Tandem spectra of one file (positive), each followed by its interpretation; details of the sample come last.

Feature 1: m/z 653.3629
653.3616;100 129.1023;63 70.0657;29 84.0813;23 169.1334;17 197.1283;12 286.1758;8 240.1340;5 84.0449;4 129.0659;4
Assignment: Ion C29H49N8O9+, likely [M+H]+ of C29H48N8O9; structure open. Class: Polypeptides. CE 30.
Peak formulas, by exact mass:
- m/z 70.0657 C4H8N+
- m/z 84.0449 C4H6NO+
- m/z 84.0813 C5H10N+
- m/z 129.0659 C5H9N2O2+
- m/z 129.1023 C6H13N2O+
- m/z 169.1334 C9H17N2O+
- m/z 197.1283 C10H17N2O2+
- m/z 240.1340 C11H18N3O3+
- m/z 286.1758 C13H24N3O4+
- m/z 653.3616 C29H49N8O9+ (precursor)

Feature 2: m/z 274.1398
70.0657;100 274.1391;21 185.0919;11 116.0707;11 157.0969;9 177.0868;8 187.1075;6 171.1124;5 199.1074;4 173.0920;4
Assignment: Ion C11H20N3O5+, likely [M+H]+ of C11H19N3O5; structure open. CE 30.
Peak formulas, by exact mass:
- m/z 70.0657 C4H8N+
- m/z 116.0707 C5H10NO2+
- m/z 157.0969 C7H13N2O2+
- m/z 171.1124 C8H15N2O2+
- m/z 173.0920 C7H13N2O3+
- m/z 177.0868 C6H13N2O4+ (loss of C5H7NO)
- m/z 185.0919 C8H13N2O3+ (loss of C3H7NO2)
- m/z 187.1075 C8H15N2O3+ (loss of C3H5NO2)
- m/z 199.1074 C9H15N2O3+ (loss of C2H5NO2)
- m/z 274.1391 C11H20N3O5+ (precursor)
Candidates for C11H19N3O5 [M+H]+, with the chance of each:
- Pro-Ser-Ala, CC(NC(=O)C(CO)NC(=O)C1CCCN1)C(=O)O: 0.14
- other: 0.86

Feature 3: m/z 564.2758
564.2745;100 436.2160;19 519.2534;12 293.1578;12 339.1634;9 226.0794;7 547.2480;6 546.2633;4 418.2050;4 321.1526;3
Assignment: Ion C23H39N7NaO8+, likely [M+Na]+ of C23H39N7O8; structure open. Class: Polypeptides. CE 30.
Peak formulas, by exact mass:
- m/z 226.0794 C7H13N3NaO4+
- m/z 418.2050 C15H28N7O7+
- m/z 519.2534 C22H36N6NaO7+ (loss of CH3NO)
- m/z 547.2480 C23H36N6NaO8+ (loss of NH3)
- m/z 564.2745 C23H39N7NaO8+ (precursor)

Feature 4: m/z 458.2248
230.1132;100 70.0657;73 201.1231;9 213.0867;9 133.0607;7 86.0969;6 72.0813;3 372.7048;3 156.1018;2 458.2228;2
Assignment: Composition C19H32N5O8+; not identified further. Class: Polypeptides. CE 30.
Peak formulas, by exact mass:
- m/z 70.0657 C4H8N+
- m/z 86.0969 C5H12N+
- m/z 133.0607 C4H9N2O3+
- m/z 201.1231 C9H17N2O3+
- m/z 213.0867 C9H13N2O4+
- m/z 230.1132 C9H16N3O4+
- m/z 458.2228 C19H32N5O8+ (precursor)

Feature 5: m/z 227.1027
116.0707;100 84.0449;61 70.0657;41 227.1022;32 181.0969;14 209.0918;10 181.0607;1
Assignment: Neutral formula C10H14N2O4 ([M+H]+); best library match PyroGlu-Pro, SMILES O=C1CCC(C(=O)N2CCCC2C(=O)O)N1. CE 30.
Peak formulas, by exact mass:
- m/z 70.0657 C4H8N+ pyrrolinium (proline/pyrrolidine immonium)
- m/z 84.0449 C4H6NO+
- m/z 116.0707 C5H10NO2+
- m/z 181.0969 C9H13N2O2+ (loss of CH2O2)
- m/z 209.0918 C10H13N2O3+ (loss of H2O)
- m/z 227.1022 C10H15N2O4+ (precursor)

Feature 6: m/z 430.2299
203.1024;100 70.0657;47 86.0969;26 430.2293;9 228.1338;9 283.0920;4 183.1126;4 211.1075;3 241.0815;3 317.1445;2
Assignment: Ion C18H32N5O7+, likely [M+H]+ of C18H31N5O7; structure open. Class: Polypeptides. CE 30.
Peak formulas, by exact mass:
- m/z 70.0657 C4H8N+
- m/z 86.0969 C5H12N+
- m/z 183.1126 C9H15N2O2+
- m/z 203.1024 C8H15N2O4+
- m/z 228.1338 C10H18N3O3+
- m/z 283.0920 C12H15N2O6+
- m/z 430.2293 C18H32N5O7+ (precursor)
Candidates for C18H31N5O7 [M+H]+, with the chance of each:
- CCC(C)C(N)C(=O)NC(CC(N)=O)C(=O)N1CCCC1C(=O)NC(CO)C(=O)O (in silico): 0.14
- other: 0.86

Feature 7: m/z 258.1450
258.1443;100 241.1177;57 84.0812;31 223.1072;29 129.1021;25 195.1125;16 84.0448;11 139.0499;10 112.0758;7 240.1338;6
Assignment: Composition C11H20N3O4+; not identified further. Class: Carboxylic acids and derivatives. Possibly formed in the source. CE 30.
Peak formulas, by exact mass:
- m/z 84.0448 C4H6NO+
- m/z 84.0812 C5H10N+
- m/z 112.0758 C6H10NO+
- m/z 129.1021 C6H13N2O+
- m/z 139.0499 C6H7N2O2+
- m/z 195.1125 C10H15N2O2+ (loss of CH5NO2)
- m/z 223.1072 C11H15N2O3+ (loss of H2O + NH3)
- m/z 240.1338 C11H18N3O3+ (loss of H2O)
- m/z 241.1177 C11H17N2O4+ (loss of NH3)
- m/z 258.1443 C11H20N3O4+ (precursor)

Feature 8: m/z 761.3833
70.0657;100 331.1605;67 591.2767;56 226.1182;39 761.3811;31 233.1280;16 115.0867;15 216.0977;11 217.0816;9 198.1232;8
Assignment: Ion C35H53N8O11+, likely [M+H]+ of C35H52N8O11; structure open. CE 30.
Peak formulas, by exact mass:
- m/z 70.0657 C4H8N+
- m/z 115.0867 C5H11N2O+
- m/z 198.1232 C9H16N3O2+
- m/z 216.0977 C8H14N3O4+
- m/z 217.0816 C8H13N2O5+
- m/z 226.1182 C10H16N3O3+
- m/z 233.1280 C13H17N2O2+
- m/z 591.2767 C27H39N6O9+
- m/z 761.3811 C35H53N8O11+ (precursor)
